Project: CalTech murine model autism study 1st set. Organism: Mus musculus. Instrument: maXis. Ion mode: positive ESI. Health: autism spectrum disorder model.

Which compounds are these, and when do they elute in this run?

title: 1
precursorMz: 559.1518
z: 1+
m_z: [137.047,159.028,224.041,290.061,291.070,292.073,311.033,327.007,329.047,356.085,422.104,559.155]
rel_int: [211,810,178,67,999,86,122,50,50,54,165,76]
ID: Ion formula C20H24N8NaO10+; adduct and structure open. Class: Purine nucleosides. (p = 0.96). RT = 1.15 min.
Annotated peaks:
137.047 C7H7NO2+•

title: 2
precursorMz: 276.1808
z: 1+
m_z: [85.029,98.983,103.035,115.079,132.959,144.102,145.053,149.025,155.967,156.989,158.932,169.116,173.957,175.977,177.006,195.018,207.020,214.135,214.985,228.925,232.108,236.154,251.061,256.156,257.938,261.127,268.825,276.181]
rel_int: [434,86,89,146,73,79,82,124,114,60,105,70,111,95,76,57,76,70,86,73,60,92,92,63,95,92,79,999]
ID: CAR 6:0;O, C13H25NO5, [M+H]+; acylcarnitine by its class-specific fragments. Only the carbons, unsaturation and extra oxygens of the chain are known. RT = 3.26 min.
Annotated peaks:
276.181 C13H26NO5+ precursor
144.102 C7H14NO2+ loss of C6H12O3
85.029 C4H5O2+ loss of C9H21NO3

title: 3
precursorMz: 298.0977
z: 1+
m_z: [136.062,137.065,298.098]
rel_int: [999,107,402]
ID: 5'-methylthioadenosine, CSCC1OC(n2cnc3c(N)ncnc32)C(O)C1O or a close isomer (C11H15N5O3S, [M+H]+). Class: 5'-deoxyribonucleosides. (p = 0.95). RT = 3.47 min.
Ranked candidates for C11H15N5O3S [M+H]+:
5'-methylthioadenosine, CSCC1OC(n2cnc3c(N)ncnc32)C(O)C1O (0.47)
other (0.53)
Annotated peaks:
298.098 C11H16N5O3S+ precursor
136.062 C5H6N5+ loss of C6H10O3S

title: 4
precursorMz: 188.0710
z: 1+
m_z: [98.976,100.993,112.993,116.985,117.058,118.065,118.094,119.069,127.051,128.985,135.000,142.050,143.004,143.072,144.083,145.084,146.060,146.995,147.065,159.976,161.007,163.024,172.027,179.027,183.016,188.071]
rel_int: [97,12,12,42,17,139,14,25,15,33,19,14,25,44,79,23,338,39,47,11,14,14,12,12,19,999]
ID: Ion formula C11H10NO2+; adduct and structure open. (p = 0.98). RT = 2.67 min.
Annotated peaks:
188.071 C11H10NO2+ precursor
146.060 C9H8NO+ loss of C2H2O
143.072 C10H9N+•
118.065 C8H8N+ loss of C3H2O2

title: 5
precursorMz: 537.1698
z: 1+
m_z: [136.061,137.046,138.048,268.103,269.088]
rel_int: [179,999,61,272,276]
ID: Ion formula C20H25N8O10+; adduct and structure open. Class: Purine nucleosides. (p = 0.91). RT = 1.12 min.
Ranked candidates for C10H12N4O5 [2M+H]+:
Inosine, O=c1nc[nH]c2c1ncn2C1OC(CO)C(O)C1O (0.30)
other (0.70)
Annotated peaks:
136.061 C5H6N5+

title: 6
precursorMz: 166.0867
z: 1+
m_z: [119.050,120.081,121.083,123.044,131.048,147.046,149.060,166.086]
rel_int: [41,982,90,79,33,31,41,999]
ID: Best structure, with high confidence: Phenylalanine, NC(Cc1ccccc1)C(=O)O (C9H11NO2, [M+H]+). Class: Carboxylic acids and derivatives. (p = 0.91). RT = 0.53 min.
Ranked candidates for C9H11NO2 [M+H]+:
Phenylalanine, NC(Cc1ccccc1)C(=O)O (0.91)
other (0.09)
Annotated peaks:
166.086 C9H12NO2+ precursor
149.060 C9H9O2+ loss of NH3
123.044 C7H7O2+ loss of C2H5N
120.081 C8H10N+ phenylalanine immonium
119.050 C8H7O+ loss of CH5NO

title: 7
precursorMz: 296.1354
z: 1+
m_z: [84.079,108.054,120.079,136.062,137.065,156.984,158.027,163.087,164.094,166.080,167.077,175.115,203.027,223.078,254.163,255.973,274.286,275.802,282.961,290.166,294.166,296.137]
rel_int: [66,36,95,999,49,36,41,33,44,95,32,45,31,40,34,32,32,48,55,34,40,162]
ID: Ion C12H18N5O4+, likely [M+H]+ of C12H17N5O4; structure open. (p = 0.94). RT = 3.58 min.
Ranked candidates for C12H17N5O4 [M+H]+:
2-(6-aminopurin-9-yl)-5-(3-hydroxypropyl)oxolane-3,4-diol, Nc1ncnc2c1ncn2C1OC(CCCO)C(O)C1O (0.05)
CCC1(O)C(O)C(CO)OC1n1cnc2c(N)ncnc21 (0.04)
Nc1ncnc2c1ncn2C1OC(CO)C(CCO)C1O (0.04)
other (0.87)
Annotated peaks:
296.137 C12H18N5O4+ precursor
136.062 C5H6N5+ loss of C7H12O4
120.079 C8H10N+ loss of C4H8N4O4
84.079 C5H10N+
